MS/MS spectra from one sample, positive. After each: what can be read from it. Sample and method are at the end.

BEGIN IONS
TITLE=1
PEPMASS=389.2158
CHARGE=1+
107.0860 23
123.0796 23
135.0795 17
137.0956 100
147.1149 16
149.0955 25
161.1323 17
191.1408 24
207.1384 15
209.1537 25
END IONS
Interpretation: Ion C19H33O8+, likely [M+H]+ of C19H32O8; structure open. Estimated probability 0.94. Elutes at 153 s.
Fragment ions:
107.0860 = C8H11+
123.0796 = C8H11O+
135.0795 = C9H11O+
137.0956 = C9H13O+
149.0955 = C10H13O+
161.1323 = C12H17+
207.1384 = C13H19O2+
209.1537 = C13H21O2+

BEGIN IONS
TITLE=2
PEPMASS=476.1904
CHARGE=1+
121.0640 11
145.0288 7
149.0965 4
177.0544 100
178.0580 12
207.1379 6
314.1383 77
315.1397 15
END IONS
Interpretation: Ion C24H30NO9+, likely [M+H]+ of C24H29NO9; structure open. Likely class: Organooxygen compounds. Estimated probability 0.97. Elutes at 162 s.
Ranked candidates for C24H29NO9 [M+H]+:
0.47 COc1cc(C=CC(=O)NCCc2ccc(O)cc2)ccc1OC1OC(CO)C(O)C(O)C1O
0.30 N-feruloyl tyramine-4-O-glucoside, COc1cc(C=CC(=O)NCCc2ccc(OC3OC(CO)C(O)C(O)C3O)cc2)ccc1O
0.23 something else
Fragment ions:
121.0640 = C8H9O+
145.0288 = C9H5O2+
149.0965 = C10H13O+
177.0544 = C10H9O3+
207.1379 = C13H19O2+
314.1383 = C18H20NO4+

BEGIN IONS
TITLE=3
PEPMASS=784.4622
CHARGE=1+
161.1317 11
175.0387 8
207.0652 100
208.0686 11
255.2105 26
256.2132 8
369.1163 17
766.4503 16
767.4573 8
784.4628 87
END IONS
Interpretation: Ion C44H66NO11+, likely [M+H]+ of C44H65NO11; structure open. Estimated probability 0.92. Elutes at 222 s.
Ranked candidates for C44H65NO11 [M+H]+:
0.14 COc1cc(C=CC(=O)OCC2OC(OC3CCC4(C)C(CCC5C4CCC4(C)C5CC5OC6(CCC(C)CN6)C(C)C54)C3)C(O)C(O)C2O)cc(OC)c1O (in silico)
0.05 COc1cc(C=CC(=O)OC2C(OC3CCC4(C)C(CCC5C4CCC4(C)C5CC5OC6(CCC(C)CN6)C(C)C54)C3)OC(CO)C(O)C2O)cc(OC)c1O (in silico)
0.81 something else
Fragment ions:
161.1317 = C12H17+
175.0387 = C10H7O3+
207.0652 = C11H11O4+
255.2105 = C19H27+
369.1163 = C17H21O9+
766.4503 = C44H64NO10+
784.4628 = C44H66NO11+ (precursor)

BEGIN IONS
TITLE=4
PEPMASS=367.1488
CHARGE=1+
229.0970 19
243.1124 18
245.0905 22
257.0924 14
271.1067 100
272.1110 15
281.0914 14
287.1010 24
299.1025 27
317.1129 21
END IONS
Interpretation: Ion C17H23N2O7+, likely [M+H]+ of C17H22N2O7; structure open. Estimated probability 0.96. Elutes at 129 s.
Fragment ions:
229.0970 = C13H13N2O2+
243.1124 = C14H15N2O2+
245.0905 = C13H13N2O3+
257.0924 = C14H13N2O3+
271.1067 = C15H15N2O3+
281.0914 = C16H13N2O3+
287.1010 = C15H15N2O4+
299.1025 = C16H15N2O4+
317.1129 = C16H17N2O5+

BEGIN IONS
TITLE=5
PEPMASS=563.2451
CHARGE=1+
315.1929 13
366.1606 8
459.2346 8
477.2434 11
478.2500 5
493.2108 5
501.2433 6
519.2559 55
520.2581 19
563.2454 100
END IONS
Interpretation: Ion C27H40NaO11+, likely [M+Na]+ of C27H40O11; structure open. Estimated probability 0.95. Elutes at 227 s.
Fragment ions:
477.2434 = C24H38NaO8+
493.2108 = C25H33O10+
501.2433 = C26H38NaO8+
519.2559 = C26H40NaO9+
563.2454 = C27H40NaO11+ (precursor)

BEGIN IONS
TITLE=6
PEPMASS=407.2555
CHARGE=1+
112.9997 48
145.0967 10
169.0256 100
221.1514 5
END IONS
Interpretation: Composition C20H40O6P+; not identified further. Another ion of the same compound would help confirm this. Estimated probability 0.95. Elutes at 392 s.
Fragment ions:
112.9997 = CH6O4P+
169.0256 = C4H10O5P+

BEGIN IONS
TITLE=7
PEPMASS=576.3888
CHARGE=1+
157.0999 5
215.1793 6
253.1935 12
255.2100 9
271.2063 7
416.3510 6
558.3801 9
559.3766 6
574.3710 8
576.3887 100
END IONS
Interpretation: Composition C33H54NO7+; not identified further. Estimated probability 0.98. Elutes at 201 s.
Fragment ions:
157.0999 = C12H13+
215.1793 = C16H23+
253.1935 = C19H25+
255.2100 = C19H27+
271.2063 = C19H27O+
416.3510 = C27H46NO2+
558.3801 = C33H52NO6+
576.3887 = C33H54NO7+ (precursor)

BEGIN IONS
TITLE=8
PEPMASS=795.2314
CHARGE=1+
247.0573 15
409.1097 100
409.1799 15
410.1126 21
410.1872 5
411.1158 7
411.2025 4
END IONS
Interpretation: Composition C34H44NaO20+; not identified further. Estimated probability 0.97. Elutes at 139 s.
Fragment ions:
247.0573 = C11H12NaO5+

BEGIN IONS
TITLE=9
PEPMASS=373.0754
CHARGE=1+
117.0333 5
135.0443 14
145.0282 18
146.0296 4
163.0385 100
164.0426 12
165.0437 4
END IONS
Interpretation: Ion C15H17O11+, likely [M+H]+ of C15H16O11; structure open. Estimated probability 0.99. Elutes at 55 s.
Ranked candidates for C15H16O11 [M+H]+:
0.48 2-O-caffeoylglucaric acid, O=C(C=Cc1ccc(O)c(O)c1)OC(C(=O)O)C(O)C(O)C(O)C(=O)O
0.08 2-caffeoylaltraric acid, O=C(O)C(O)C(O)C(O)C(O)(C(=O)O)C(=O)C=Cc1ccc(O)c(O)c1
0.04 O=C(C=Cc1ccc(O)c(O)c1)OC(=O)C(O)C(O)C(O)C(O)C(=O)O
0.40 something else
Fragment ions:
117.0333 = C8H5O+
135.0443 = C8H7O2+
145.0282 = C9H5O2+
163.0385 = C9H7O3+

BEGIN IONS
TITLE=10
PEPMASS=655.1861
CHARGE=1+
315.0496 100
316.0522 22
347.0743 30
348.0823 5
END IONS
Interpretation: Composition C29H35O17+; not identified further. Estimated probability 1.00. Elutes at 173 s.
Fragment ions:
315.0496 = C16H11O7+
347.0743 = C17H15O8+

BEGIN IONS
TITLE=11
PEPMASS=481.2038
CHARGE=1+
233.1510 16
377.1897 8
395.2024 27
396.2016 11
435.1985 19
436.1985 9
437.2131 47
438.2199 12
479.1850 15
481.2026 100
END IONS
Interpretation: Ion C22H34NaO10+, likely [M+Na]+ of C22H34O10; structure open. Estimated probability 0.95. Elutes at 199 s.
Fragment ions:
233.1510 = C13H22NaO2+
395.2024 = C19H32NaO7+
435.1985 = C21H32NaO8+
437.2131 = C21H34NaO8+
481.2026 = C22H34NaO10+ (precursor)

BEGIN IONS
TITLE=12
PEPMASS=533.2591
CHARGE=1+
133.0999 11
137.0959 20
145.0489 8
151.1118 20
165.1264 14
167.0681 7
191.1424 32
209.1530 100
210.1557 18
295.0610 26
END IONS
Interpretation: Ion C25H41O12+, likely [M+H]+ of C25H40O12; structure open. Estimated probability 0.96. Elutes at 159 s.
Fragment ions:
133.0999 = C10H13+
137.0959 = C9H13O+
145.0489 = C6H9O4+
151.1118 = C10H15O+
165.1264 = C11H17O+
191.1424 = C13H19O+
209.1530 = C13H21O2+

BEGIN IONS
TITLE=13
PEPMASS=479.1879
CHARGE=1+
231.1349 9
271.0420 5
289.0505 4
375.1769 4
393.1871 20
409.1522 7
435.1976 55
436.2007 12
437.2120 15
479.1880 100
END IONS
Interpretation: Ion C22H32NaO10+, likely [M+Na]+ of C22H32O10; structure open. Estimated probability 0.94. Elutes at 195 s.
Ranked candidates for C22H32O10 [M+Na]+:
0.19 CC1=CC(=O)CC(C)(C)C1C=CC(C)OC1OC(COC(=O)CC(=O)O)C(O)C(O)C1O (in silico)
0.81 something else
Fragment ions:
231.1349 = C13H20NaO2+
271.0420 = C9H12NaO8+
375.1769 = C19H28NaO6+
393.1871 = C19H30NaO7+
409.1522 = C20H25O9+
435.1976 = C21H32NaO8+
479.1880 = C22H32NaO10+ (precursor)

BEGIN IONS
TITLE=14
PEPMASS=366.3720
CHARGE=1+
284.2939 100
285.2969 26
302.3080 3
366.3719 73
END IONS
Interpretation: Composition C24H48NO+; not identified further. Estimated probability 0.99. Elutes at 538 s.
Ranked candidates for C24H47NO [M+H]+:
0.22 N-cyclohexyloctadecanamide, CCCCCCCCCCCCCCCCCC(=O)NC1CCCCC1
0.05 N-cyclohexyl-7-ethyl-2-pentylundecanamide, CCCCCC(CCCCC(CC)CCCC)C(=O)NC1CCCCC1
0.03 N-(3-ethylcyclobutyl)octadecanamide, CCCCCCCCCCCCCCCCCC(=O)NC1CC(CC)C1
0.70 something else
Fragment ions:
284.2939 = C18H38NO+
366.3719 = C24H48NO+ (precursor)

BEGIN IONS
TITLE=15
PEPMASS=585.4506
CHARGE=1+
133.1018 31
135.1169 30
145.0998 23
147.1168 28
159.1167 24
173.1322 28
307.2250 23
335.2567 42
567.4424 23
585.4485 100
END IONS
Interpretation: Composition C37H61O5+; not identified further. Likely class: Glycerolipids. Estimated probability 1.00. Elutes at 470 s.
Fragment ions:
133.1018 = C10H13+
135.1169 = C10H15+
147.1168 = C11H15+
159.1167 = C12H15+
173.1322 = C13H17+
307.2250 = C19H31O3+
335.2567 = C21H35O3+
567.4424 = C37H59O4+
585.4485 = C37H61O5+ (precursor)

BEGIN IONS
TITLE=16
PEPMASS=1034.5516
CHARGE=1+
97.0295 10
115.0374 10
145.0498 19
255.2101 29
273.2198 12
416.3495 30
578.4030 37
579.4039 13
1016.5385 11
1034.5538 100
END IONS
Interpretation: Composition C50H84NO21+; not identified further. Estimated probability 1.00. Elutes at 193 s.
Fragment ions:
97.0295 = C5H5O2+
145.0498 = C6H9O4+
255.2101 = C19H27+
273.2198 = C19H29O+
578.4030 = C33H56NO7+
1016.5385 = C50H82NO20+
1034.5538 = C50H84NO21+ (precursor)

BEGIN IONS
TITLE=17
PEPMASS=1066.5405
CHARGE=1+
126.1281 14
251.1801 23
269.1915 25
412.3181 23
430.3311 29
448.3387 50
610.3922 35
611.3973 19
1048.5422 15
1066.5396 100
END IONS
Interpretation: Ion C50H84NO23+, likely [M+H]+ of C50H83NO23; structure open. Likely class: Steroids and steroid derivatives. Estimated probability 0.94. Elutes at 174 s.
Ranked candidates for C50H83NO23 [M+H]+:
0.10 CC1CCC2(NC1)OC1CC3C4CC(O)C5(O)CC(OC6OC(CO)C(OC7OC(CO)C(O)C(OC8OCC(O)C(O)C8O)C7OC7OC(CO)C(O)C(O)C7O)C(O)C6O)CCC5(C)C4CCC3(C)C1C2C (in silico)
0.05 CC1CCC2(NC1)OC1CC3C4CC(O)C5CC(OC6OC(CO)C(OC7OC(CO)C(O)C(OC8OCC(O)C(O)C8O)C7OC7OC(CO)C(O)C(O)C7O)C(O)C6O)C(O)CC5(C)C4CCC3(C)C1C2C (in silico)
0.03 CC1CNC2C(C)C3C(CC4C5CCC6CC(OC7OC(CO)C(OC8OC(CO)C(O)C(OC9OCC(O)C(O)C9O)C8OC8OC(CO)C(O)C(O)C8O)C(O)C7O)CCC6(C)C5CCC43C)OC2(O)C1O
0.82 something else
Fragment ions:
126.1281 = C8H16N+
251.1801 = C19H23+
269.1915 = C19H25O+
430.3311 = C27H44NO3+
1066.5396 = C50H84NO23+ (precursor)

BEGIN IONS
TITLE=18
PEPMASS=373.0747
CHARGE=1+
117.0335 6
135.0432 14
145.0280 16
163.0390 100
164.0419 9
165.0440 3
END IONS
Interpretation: Ion C15H17O11+, likely [M+H]+ of C15H16O11; structure open. Estimated probability 0.99. Elutes at 75 s.
Ranked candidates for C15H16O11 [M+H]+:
0.48 2-O-caffeoylglucaric acid, O=C(C=Cc1ccc(O)c(O)c1)OC(C(=O)O)C(O)C(O)C(O)C(=O)O
0.08 2-caffeoylaltraric acid, O=C(O)C(O)C(O)C(O)C(O)(C(=O)O)C(=O)C=Cc1ccc(O)c(O)c1
0.04 O=C(C=Cc1ccc(O)c(O)c1)OC(=O)C(O)C(O)C(O)C(O)C(=O)O
0.40 something else
Fragment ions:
117.0335 = C8H5O+
135.0432 = C8H7O2+
145.0280 = C9H5O2+
163.0390 = C9H7O3+

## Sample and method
Organism: Solanum lycopersicum
Instrument: maXis
Material: petiole
Method: maXis QTOF, C18, positive mode
Title: 3D Nightshade MaXis
Tags: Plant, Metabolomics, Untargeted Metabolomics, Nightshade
